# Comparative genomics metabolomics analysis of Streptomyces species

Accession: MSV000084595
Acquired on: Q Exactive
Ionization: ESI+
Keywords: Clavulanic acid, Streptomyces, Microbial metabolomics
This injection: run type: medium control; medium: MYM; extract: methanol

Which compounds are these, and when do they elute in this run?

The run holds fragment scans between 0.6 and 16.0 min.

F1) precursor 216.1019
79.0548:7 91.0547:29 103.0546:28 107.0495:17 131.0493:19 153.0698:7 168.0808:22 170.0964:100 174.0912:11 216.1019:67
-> [M+H]+, C13H13NO2, O=C(O)C(Cc1ccccc1)n1cccc1, 3-phenyl-2-pyrrolylpropanoic acid [level 2]. It comes off at 11.1 min.
Assigned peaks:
- 79.0548 = C6H7+
- 91.0547 = C7H7+ benzyl/tropylium
- 103.0546 = C8H7+
- 107.0495 = C7H7O+
- 131.0493 = C9H7O+ (C4H7NO lost)
- 153.0698 = C12H9+ (CH5NO2 lost)
- 168.0808 = C12H10N+ (CH4O2 lost)
- 170.0964 = C12H12N+ (CH2O2 lost)
- 216.1019 = C13H14NO2+ precursor

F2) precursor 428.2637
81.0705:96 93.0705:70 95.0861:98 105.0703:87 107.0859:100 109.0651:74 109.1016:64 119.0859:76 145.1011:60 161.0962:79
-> Ion C22H38NO7+, likely [M+NH4]+ of C22H34O7; structure open. (p = 0.96). It comes off at 12.6 min.
Assigned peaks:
- 81.0705 = C6H9+
- 93.0705 = C7H9+
- 95.0861 = C7H11+
- 105.0703 = C8H9+
- 107.0859 = C8H11+
- 109.0651 = C7H9O+
- 109.1016 = C8H13+
- 119.0859 = C9H11+
- 145.1011 = C11H13+
- 161.0962 = C11H13O+

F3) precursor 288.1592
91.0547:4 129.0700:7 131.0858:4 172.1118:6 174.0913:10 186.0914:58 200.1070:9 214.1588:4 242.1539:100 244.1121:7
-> Ion C17H22NO3+, likely [M+H]+ of C17H21NO3; structure open. (p = 0.96). It comes off at 11.3 min.
Assigned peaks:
- 129.0700 = C10H9+
- 131.0858 = C10H11+
- 172.1118 = C12H14N+
- 174.0913 = C11H12NO+
- 186.0914 = C12H12NO+
- 200.1070 = C13H14NO+ (C4H8O2 lost)
- 214.1588 = C15H20N+ (C2H2O3 lost)
- 242.1539 = C16H20NO+ (CH2O2 lost)

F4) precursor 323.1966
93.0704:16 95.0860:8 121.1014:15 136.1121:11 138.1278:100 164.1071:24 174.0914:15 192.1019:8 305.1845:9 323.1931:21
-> Tentative composition C17H27N2O4+. (p = 0.65). It comes off at 11.3 min.
Assigned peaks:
- 93.0704 = C7H9+
- 95.0860 = C7H11+
- 121.1014 = C9H13+
- 136.1121 = C9H14N+
- 138.1278 = C9H16N+
- 164.1071 = C10H14NO+
- 174.0914 = C11H12NO+
- 192.1019 = C11H14NO2+

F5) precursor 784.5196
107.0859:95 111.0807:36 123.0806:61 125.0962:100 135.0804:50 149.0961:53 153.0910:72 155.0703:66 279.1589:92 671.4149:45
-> Ion C42H74NO12+, likely [M+NH4]+ of C42H70O12; structure open. (p = 0.99). It comes off at 13.8 min.
Assigned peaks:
- 107.0859 = C8H11+
- 111.0807 = C7H11O+
- 123.0806 = C8H11O+
- 125.0962 = C8H13O+
- 135.0804 = C9H11O+
- 149.0961 = C10H13O+
- 153.0910 = C9H13O2+
- 155.0703 = C8H11O3+
- 279.1589 = C16H23O4+
- 671.4149 = C39H59O9+

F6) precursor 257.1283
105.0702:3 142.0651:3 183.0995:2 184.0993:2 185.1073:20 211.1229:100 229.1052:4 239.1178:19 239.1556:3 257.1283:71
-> The ion is C15H17N2O2+. (p = 1.00). It comes off at 10.3 min.
Assigned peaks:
- 185.1073 = C12H13N2+ (C3H4O2 lost)
- 211.1229 = C14H15N2+ (CH2O2 lost)
- 239.1178 = C15H15N2O+ (H2O lost)
- 257.1283 = C15H17N2O2+ precursor

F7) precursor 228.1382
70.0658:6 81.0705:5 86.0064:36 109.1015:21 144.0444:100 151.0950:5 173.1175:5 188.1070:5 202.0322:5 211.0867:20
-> The ion is C15H18NO+. (p = 0.93). It comes off at 10.7 min.
Assigned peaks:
- 70.0658 = C4H8N+
- 81.0705 = C6H9+
- 109.1015 = C8H13+
- 144.0444 = C9H6NO+ (C6H12 lost)
- 188.1070 = C12H14NO+ (C3H4 lost)

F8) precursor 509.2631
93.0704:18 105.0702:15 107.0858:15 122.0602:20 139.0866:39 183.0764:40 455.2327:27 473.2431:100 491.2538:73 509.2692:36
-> Ion C29H37N2O6+, likely [M+H]+ of C29H36N2O6; structure open. (p = 0.98). It comes off at 11.3 min.
Assigned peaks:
- 93.0704 = C7H9+
- 105.0702 = C8H9+
- 107.0858 = C8H11+
- 122.0602 = C7H8NO+
- 139.0866 = C7H11N2O+
- 183.0764 = C8H11N2O3+
- 455.2327 = C29H31N2O3+ (3 H2O lost)
- 473.2431 = C29H33N2O4+ (2 H2O lost)
- 491.2538 = C29H35N2O5+ (H2O lost)
- 509.2692 = C29H37N2O6+ precursor

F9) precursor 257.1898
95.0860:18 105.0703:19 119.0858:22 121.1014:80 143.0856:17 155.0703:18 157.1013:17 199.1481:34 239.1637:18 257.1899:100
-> The ion is C18H25O+. (p = 1.00). It comes off at 11.2 min.
Assigned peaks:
- 95.0860 = C7H11+
- 105.0703 = C8H9+
- 119.0858 = C9H11+
- 121.1014 = C9H13+
- 143.0856 = C11H11+
- 157.1013 = C12H13+
- 199.1481 = C15H19+ (C3H6O lost)
- 257.1899 = C18H25O+ precursor

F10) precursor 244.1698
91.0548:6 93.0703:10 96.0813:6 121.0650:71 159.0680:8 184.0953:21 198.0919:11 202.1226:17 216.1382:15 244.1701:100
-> The ion is C16H22NO+. (p = 0.91). It comes off at 10.7 min.
Assigned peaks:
- 91.0548 = C7H7+
- 93.0703 = C7H9+
- 96.0813 = C6H10N+
- 121.0650 = C8H9O+
- 159.0680 = C10H9NO+•
- 202.1226 = C13H16NO+ (C3H6 lost)
- 216.1382 = C14H18NO+ (C2H4 lost)
- 244.1701 = C16H22NO+ precursor

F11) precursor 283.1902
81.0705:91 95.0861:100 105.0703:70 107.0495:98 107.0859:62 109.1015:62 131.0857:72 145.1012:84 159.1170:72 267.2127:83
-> Ion C16H27O4+, likely [M+H]+ of C16H26O4; structure open. (p = 0.84). It comes off at 10.8 min.
Assigned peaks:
- 81.0705 = C6H9+
- 95.0861 = C7H11+
- 105.0703 = C8H9+
- 107.0495 = C7H7O+
- 107.0859 = C8H11+
- 109.1015 = C8H13+
- 131.0857 = C10H11+
- 145.1012 = C11H13+

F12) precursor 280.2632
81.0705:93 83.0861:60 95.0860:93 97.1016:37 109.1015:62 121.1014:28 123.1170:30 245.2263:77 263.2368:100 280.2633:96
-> The ion is C18H34NO+. (p = 0.99). It comes off at 13.7 min.
Assigned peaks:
- 81.0705 = C6H9+
- 83.0861 = C6H11+
- 95.0860 = C7H11+
- 97.1016 = C7H13+
- 109.1015 = C8H13+
- 121.1014 = C9H13+
- 123.1170 = C9H15+
- 245.2263 = C18H29+ (H2O + NH3 lost)
- 263.2368 = C18H31O+ (NH3 lost)
- 280.2633 = C18H34NO+ precursor

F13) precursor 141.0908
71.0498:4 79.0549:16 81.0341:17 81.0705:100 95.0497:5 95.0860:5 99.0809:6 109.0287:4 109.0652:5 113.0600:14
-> Ion C8H13O2+, likely [M+H]+ of C8H12O2; structure open. (p = 0.71). It comes off at 11.7 min.
Assigned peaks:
- 71.0498 = C4H7O+ (C4H6O lost)
- 79.0549 = C6H7+ (C2H6O2 lost)
- 81.0341 = C5H5O+ (C3H8O lost)
- 81.0705 = C6H9+ (C2H4O2 lost)
- 95.0497 = C6H7O+ (C2H6O lost)
- 95.0860 = C7H11+ (CH2O2 lost)
- 99.0809 = C6H11O+ (C2H2O lost)
- 109.0652 = C7H9O+ (CH4O lost)
- 113.0600 = C6H9O2+ (C2H4 lost)

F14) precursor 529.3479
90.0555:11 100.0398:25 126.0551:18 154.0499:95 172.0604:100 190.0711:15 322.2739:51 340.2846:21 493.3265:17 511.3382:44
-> Ion C27H49N2O8+, likely [M+H]+ of C27H48N2O8; structure open. (p = 0.98). It comes off at 11.5 min.
Assigned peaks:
- 90.0555 = C3H8NO2+
- 100.0398 = C4H6NO2+
- 126.0551 = C6H8NO2+
- 154.0499 = C7H8NO3+
- 172.0604 = C7H10NO4+
- 190.0711 = C7H12NO5+
- 322.2739 = C20H36NO2+
- 340.2846 = C20H38NO3+
- 493.3265 = C27H45N2O6+ (2 H2O lost)
- 511.3382 = C27H47N2O7+ (H2O lost)

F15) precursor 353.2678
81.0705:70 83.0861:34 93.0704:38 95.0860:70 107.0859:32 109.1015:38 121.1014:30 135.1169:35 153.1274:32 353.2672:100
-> Ion C21H37O4+, likely [M+H]+ of C21H36O4; structure open. (p = 0.96). It comes off at 12.3 min.
Assigned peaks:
- 81.0705 = C6H9+
- 83.0861 = C6H11+
- 93.0704 = C7H9+
- 95.0860 = C7H11+
- 107.0859 = C8H11+
- 109.1015 = C8H13+
- 121.1014 = C9H13+
- 135.1169 = C10H15+
- 153.1274 = C10H17O+
- 353.2672 = C21H37O4+ precursor

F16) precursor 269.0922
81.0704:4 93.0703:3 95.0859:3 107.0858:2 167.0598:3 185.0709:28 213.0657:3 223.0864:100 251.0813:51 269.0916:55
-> Ion C15H13N2O3+, likely [M+H]+ of C15H12N2O3; structure open. (p = 0.98). It comes off at 10.2 min.
Candidates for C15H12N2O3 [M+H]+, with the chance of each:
- 4-oxo-4-(9H-pyrido[3,4-b]indol-1-yl)butanoic acid, O=C(O)CCC(=O)c1nccc2c1[nH]c1ccccc12, p=43%
- 4-oxo-4-(9H-pyrido[2,3-b]indol-6-yl)butanoic acid, O=C(O)CCC(=O)c1ccc2[nH]c3ncccc3c2c1, p=5%
- not listed, p=52%
Assigned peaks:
- 185.0709 = C11H9N2O+ (C4H4O2 lost)
- 223.0864 = C14H11N2O+ (CH2O2 lost)
- 251.0813 = C15H11N2O2+ (H2O lost)
- 269.0916 = C15H13N2O3+ precursor

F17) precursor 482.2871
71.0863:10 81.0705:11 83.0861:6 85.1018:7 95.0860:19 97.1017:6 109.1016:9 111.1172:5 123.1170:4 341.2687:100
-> The ion is C22H45NO8P+. (p = 1.00). It comes off at 12.4 min.
Assigned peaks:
- 71.0863 = C5H11+
- 81.0705 = C6H9+
- 83.0861 = C6H11+
- 85.1018 = C6H13+
- 95.0860 = C7H11+
- 97.1017 = C7H13+
- 109.1016 = C8H13+
- 111.1172 = C8H15+
- 123.1170 = C9H15+
- 341.2687 = C20H37O4+

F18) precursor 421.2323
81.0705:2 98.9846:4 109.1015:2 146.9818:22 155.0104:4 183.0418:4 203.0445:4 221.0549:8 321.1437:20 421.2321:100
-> [M+Na]+ of C18H39O7P. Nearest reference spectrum Tri(butoxyethyl)phosphate, CCCCOCCOP(=O)(OCCOCCCC)OCCOCCCC; the fit is partial, so an isomer is as likely. It comes off at 12.3 min.
Assigned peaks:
- 146.9818 = C2H5NaO4P+
- 203.0445 = C6H13NaO4P+
- 221.0549 = C6H15NaO5P+
- 321.1437 = C12H27NaO6P+
- 421.2321 = C18H39NaO7P+ precursor

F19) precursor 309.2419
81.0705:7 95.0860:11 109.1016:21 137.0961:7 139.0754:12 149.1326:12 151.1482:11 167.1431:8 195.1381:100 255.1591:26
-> The ion is C19H33O3+. (p = 0.93). It comes off at 12.5 min.
Assigned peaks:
- 81.0705 = C6H9+
- 95.0860 = C7H11+
- 109.1016 = C8H13+
- 137.0961 = C9H13O+
- 139.0754 = C8H11O2+
- 149.1326 = C11H17+
- 151.1482 = C11H19+
- 167.1431 = C11H19O+
- 195.1381 = C12H19O2+

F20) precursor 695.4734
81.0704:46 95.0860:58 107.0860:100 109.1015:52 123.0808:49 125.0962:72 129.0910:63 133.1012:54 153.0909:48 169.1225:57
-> Tentative composition C39H67O10+. (p = 0.79). It comes off at 10.7 min.
Candidates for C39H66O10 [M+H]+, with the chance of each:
- CC1CC(C)C(O)(CO)OC1C1CC(C)C(C2(C)CCC(C3(C)CC(C)C4(OC(CC5CCC(C)C(C(C)C(=O)O)O5)CCC4C)O3)O2)O1, p=6%
- COC1CC(CC2CCC(C)C(C(C)C(=O)O)O2)OC2(OC(C)(C3CCC(C)(C4OC(C5OC(O)C(C)CC5C)CC4C)O3)CC2C)C1C, p=5%
- CC(=CC(C)C(=O)O)CCC(O)CC1CC(O)C(C)C2(O1)OC(C)(C1CCC(C)(C3OC(C4OC(CO)C(C)CC4C)CC3C)O1)CC2C, p=4%
- not listed, p=85%
Assigned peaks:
- 81.0704 = C6H9+
- 95.0860 = C7H11+
- 107.0860 = C8H11+
- 109.1015 = C8H13+
- 123.0808 = C8H11O+
- 125.0962 = C8H13O+
- 129.0910 = C7H13O2+
- 133.1012 = C10H13+
- 153.0909 = C9H13O2+
- 169.1225 = C10H17O2+

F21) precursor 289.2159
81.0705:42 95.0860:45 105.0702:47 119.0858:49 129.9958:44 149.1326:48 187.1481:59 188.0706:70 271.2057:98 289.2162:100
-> The ion is C19H29O2+. (p = 1.00). It comes off at 11.7 min.
Candidates, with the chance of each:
- Oxandrolone, CC12COC(=O)CC1CCC1C2CCC2(C)C1CCC2(C)O as [M+H-H2O]+, p=17%
- androstanedione, CC12CCC3C(CCC4CC(=O)CCC43C)C1CCC2=O as [M+H]+, p=6%
- CC12CCC(=O)OC1CCC1C2CCC2(C)C1CCC2(C)O as [M+H-H2O]+, p=5%
- CC12CCC3C(CCC4CC(OO)CCC43C)C1CCC2=O as [M+H-H2O]+, p=4%
- not listed, p=68%
Assigned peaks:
- 81.0705 = C6H9+
- 95.0860 = C7H11+
- 105.0702 = C8H9+
- 119.0858 = C9H11+
- 149.1326 = C11H17+
- 187.1481 = C14H19+
- 271.2057 = C19H27O+ (H2O lost)
- 289.2162 = C19H29O2+ precursor

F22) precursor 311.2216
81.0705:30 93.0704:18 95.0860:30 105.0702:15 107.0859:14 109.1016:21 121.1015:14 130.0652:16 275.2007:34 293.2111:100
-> The ion is C18H31O4+. (p = 1.00). It comes off at 11.7 min.
Assigned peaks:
- 81.0705 = C6H9+
- 93.0704 = C7H9+
- 95.0860 = C7H11+
- 105.0702 = C8H9+
- 107.0859 = C8H11+
- 109.1016 = C8H13+
- 121.1015 = C9H13+
- 275.2007 = C18H27O2+ (2 H2O lost)
- 293.2111 = C18H29O3+ (H2O lost)

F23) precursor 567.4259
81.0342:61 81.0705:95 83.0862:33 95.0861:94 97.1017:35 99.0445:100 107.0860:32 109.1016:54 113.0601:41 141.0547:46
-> Best formula C33H58O7 as [M+H]+; not identified further. It comes off at 11.4 min.
Assigned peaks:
- 81.0342 = C5H5O+
- 81.0705 = C6H9+
- 83.0862 = C6H11+
- 95.0861 = C7H11+
- 97.1017 = C7H13+
- 99.0445 = C5H7O2+
- 107.0860 = C8H11+
- 109.1016 = C8H13+
- 113.0601 = C6H9O2+
- 141.0547 = C7H9O3+

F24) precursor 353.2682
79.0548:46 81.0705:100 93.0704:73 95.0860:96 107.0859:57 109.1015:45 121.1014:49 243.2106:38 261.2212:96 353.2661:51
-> [M+H]+ of MG 18:3, C21H36O4. (p = 0.92). It comes off at 11.6 min.
Assigned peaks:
- 79.0548 = C6H7+
- 81.0705 = C6H9+
- 93.0704 = C7H9+
- 95.0860 = C7H11+
- 107.0859 = C8H11+
- 109.1015 = C8H13+
- 121.1014 = C9H13+
- 243.2106 = C18H27+
- 261.2212 = C18H29O+ (C3H8O3 lost)
- 353.2661 = C21H37O4+ precursor

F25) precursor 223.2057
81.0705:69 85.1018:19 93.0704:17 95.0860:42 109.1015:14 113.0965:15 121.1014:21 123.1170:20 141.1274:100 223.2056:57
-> The ion is C15H27O+. (p = 1.00). It comes off at 12.0 min.
Assigned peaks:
- 81.0705 = C6H9+
- 85.1018 = C6H13+
- 93.0704 = C7H9+
- 95.0860 = C7H11+
- 109.1015 = C8H13+
- 113.0965 = C7H13O+
- 121.1014 = C9H13+
- 123.1170 = C9H15+
- 141.1274 = C9H17O+ (C6H10 lost)
- 223.2056 = C15H27O+ precursor

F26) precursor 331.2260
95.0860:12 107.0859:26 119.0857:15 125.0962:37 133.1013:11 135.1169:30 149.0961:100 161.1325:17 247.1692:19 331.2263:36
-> Tentative composition C21H31O3+. (p = 0.78). It comes off at 13.1 min.
Assigned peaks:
- 95.0860 = C7H11+
- 107.0859 = C8H11+
- 119.0857 = C9H11+
- 125.0962 = C8H13O+
- 133.1013 = C10H13+
- 135.1169 = C10H15+
- 149.0961 = C10H13O+
- 161.1325 = C12H17+
- 247.1692 = C16H23O2+ (C5H8O lost)
- 331.2263 = C21H31O3+ precursor

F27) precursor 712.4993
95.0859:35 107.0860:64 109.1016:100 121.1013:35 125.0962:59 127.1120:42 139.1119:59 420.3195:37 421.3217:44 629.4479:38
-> Ion C39H70NO10+, likely [M+NH4]+ of C39H66O10; structure open. (p = 0.95). It comes off at 10.9 min.
Candidates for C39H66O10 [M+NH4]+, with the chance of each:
- COC1CC(CC2CCC(C)C(C(C)C(=O)O)O2)OC2(OC(C)(C3CCC(C)(C4OC(C5OC(O)C(C)CC5C)CC4C)O3)CC2C)C1C, p=8%
- CC1CC(C)C(C)(O)OC1C1CC(C)C(C2(C)CCC(C3(C)CC(C)C4(OC(CC5CCC(C)C(C(C)C(=O)O)O5)CC(O)C4C)O3)O2)O1 (in silico), p=6%
- CC1CC(C)C(O)(CO)OC1C1CC(C)C(C2(C)CCC(C3(C)CC(C)C4(OC(CC5CCC(C)C(C(C)C(=O)O)O5)CCC4C)O3)O2)O1, p=4%
- not listed, p=82%
Assigned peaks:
- 95.0859 = C7H11+
- 107.0860 = C8H11+
- 109.1016 = C8H13+
- 121.1013 = C9H13+
- 125.0962 = C8H13O+
- 127.1120 = C8H15O+
- 139.1119 = C9H15O+

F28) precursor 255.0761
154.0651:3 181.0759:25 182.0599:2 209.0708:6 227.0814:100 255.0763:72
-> Ion C14H11N2O3+, likely [M+H]+ of C14H10N2O3; structure open. (p = 1.00). It comes off at 10.5 min.
Candidates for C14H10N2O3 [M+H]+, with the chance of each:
- 9H-Pyrido(3,4-b)indole-3-carboxylic acid, 1-acetyl-, CC(=O)c1nc(C(=O)O)cc2c1[nH]c1ccccc12, p=15%
- O=C(O)c1cc2c([nH]c3ccccc32)c(C=CO)n1 (in silico), p=5%
- 5-methyl-4-oxo-1H-1,10-phenanthroline-2-carboxylic acid, Cc1cc2cccnc2c2[nH]c(C(=O)O)cc(=O)c12, p=3%
- not listed, p=77%
Assigned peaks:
- 181.0759 = C12H9N2+ (C2H2O3 lost)
- 209.0708 = C13H9N2O+ (CH2O2 lost)
- 227.0814 = C13H11N2O2+ (CO lost)
- 255.0763 = C14H11N2O3+ precursor

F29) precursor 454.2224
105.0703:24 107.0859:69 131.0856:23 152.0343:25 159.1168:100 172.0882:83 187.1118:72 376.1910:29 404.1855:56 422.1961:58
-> The ion is C26H32NO6+. (p = 0.94). It comes off at 10.9 min.
Assigned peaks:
- 105.0703 = C8H9+
- 107.0859 = C8H11+
- 131.0856 = C10H11+
- 152.0343 = C7H6NO3+
- 159.1168 = C12H15+
- 172.0882 = C12H12O+•
- 187.1118 = C13H15O+
- 376.1910 = C24H26NO3+ (C2H6O3 lost)
- 404.1855 = C25H26NO4+ (CH6O2 lost)
- 422.1961 = C25H28NO5+ (CH4O lost)

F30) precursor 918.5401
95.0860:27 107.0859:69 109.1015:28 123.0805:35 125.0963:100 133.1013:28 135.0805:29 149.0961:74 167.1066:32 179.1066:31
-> Ion C46H80NO17+, likely [M+NH4]+ of C46H76O17; structure open. (p = 0.99). It comes off at 11.2 min.
Assigned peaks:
- 95.0860 = C7H11+
- 107.0859 = C8H11+
- 109.1015 = C8H13+
- 123.0805 = C8H11O+
- 125.0963 = C8H13O+
- 133.1013 = C10H13+
- 135.0805 = C9H11O+
- 149.0961 = C10H13O+
- 167.1066 = C10H15O2+
- 179.1066 = C11H15O2+

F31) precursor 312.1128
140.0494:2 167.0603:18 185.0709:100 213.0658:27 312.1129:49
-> Ion C20H14N3O+, likely [M+H]+ of C20H13N3O; structure open. (p = 0.99). It comes off at 11.9 min.
Candidates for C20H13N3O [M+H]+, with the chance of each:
- (1H-Indol-3-yl)(9H-pyrido[3,4-b]indol-1-yl)methanone, O=C(c1c[nH]c2ccccc12)c1nccc2c1[nH]c1ccccc12, p=16%
- Marinoquinoline F, O=C(c1c[nH]c2ccccc12)c1nc2ccccc2c2cc[nH]c12, p=10%
- not listed, p=74%
Assigned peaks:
- 167.0603 = C11H7N2+
- 185.0709 = C11H9N2O+
- 312.1129 = C20H14N3O+ precursor

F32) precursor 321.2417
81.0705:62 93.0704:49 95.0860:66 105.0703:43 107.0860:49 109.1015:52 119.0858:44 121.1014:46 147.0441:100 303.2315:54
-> Ion C20H33O3+, likely [M+H]+ of C20H32O3; structure open. (p = 0.84). It comes off at 10.9 min.
Candidates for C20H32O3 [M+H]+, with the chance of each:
- CC1(C(=O)O)CCCC2(C)C3CCC4CC3(CCC12)CC4CO, p=16%
- CC1(O)CC23CCC4C(C)(C(=O)O)CCCC4(C)C2CCC1C3, p=6%
- Isocupressic acid, C=C1CCC2C(C)(C(=O)O)CCCC2(C)C1CCC(C)=CCO, p=5%
- 6-Oxocativic acid, CC1=CC(=O)C2C(C)(C)CCCC2(C)C1CCC(C)CC(=O)O, p=4%
- not listed, p=69%
Assigned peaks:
- 81.0705 = C6H9+
- 93.0704 = C7H9+
- 95.0860 = C7H11+
- 105.0703 = C8H9+
- 107.0860 = C8H11+
- 109.1015 = C8H13+
- 119.0858 = C9H11+
- 121.1014 = C9H13+
- 147.0441 = C9H7O2+
- 303.2315 = C20H31O2+ (H2O lost)

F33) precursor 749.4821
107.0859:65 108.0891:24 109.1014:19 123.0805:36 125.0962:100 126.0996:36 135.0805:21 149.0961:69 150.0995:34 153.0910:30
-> The ion is C42H69O11+. (p = 0.96). It comes off at 13.0 min.
Assigned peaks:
- 107.0859 = C8H11+
- 109.1014 = C8H13+
- 123.0805 = C8H11O+
- 125.0962 = C8H13O+
- 135.0805 = C9H11O+
- 149.0961 = C10H13O+
- 153.0910 = C9H13O2+

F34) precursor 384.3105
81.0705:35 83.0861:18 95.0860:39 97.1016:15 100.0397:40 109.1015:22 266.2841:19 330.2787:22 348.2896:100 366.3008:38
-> The ion is C22H42NO4+. Class: Fatty Acyls. (p = 0.99). It comes off at 12.2 min.
Assigned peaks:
- 81.0705 = C6H9+
- 83.0861 = C6H11+
- 95.0860 = C7H11+
- 97.1016 = C7H13+
- 100.0397 = C4H6NO2+
- 109.1015 = C8H13+
- 266.2841 = C18H36N+
- 330.2787 = C22H36NO+ (3 H2O lost)
- 348.2896 = C22H38NO2+ (2 H2O lost)
- 366.3008 = C22H40NO3+ (H2O lost)

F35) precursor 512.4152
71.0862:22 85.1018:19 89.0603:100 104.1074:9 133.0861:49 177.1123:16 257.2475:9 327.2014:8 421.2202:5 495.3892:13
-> The ion is C26H58NO8+. (p = 0.99). It comes off at 13.4 min.
Assigned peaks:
- 71.0862 = C5H11+
- 85.1018 = C6H13+
- 89.0603 = C4H9O2+
- 133.0861 = C6H13O3+
- 177.1123 = C8H17O4+
- 257.2475 = C16H33O2+
- 327.2014 = C14H31O8+
- 495.3892 = C26H55O8+ (NH3 lost)
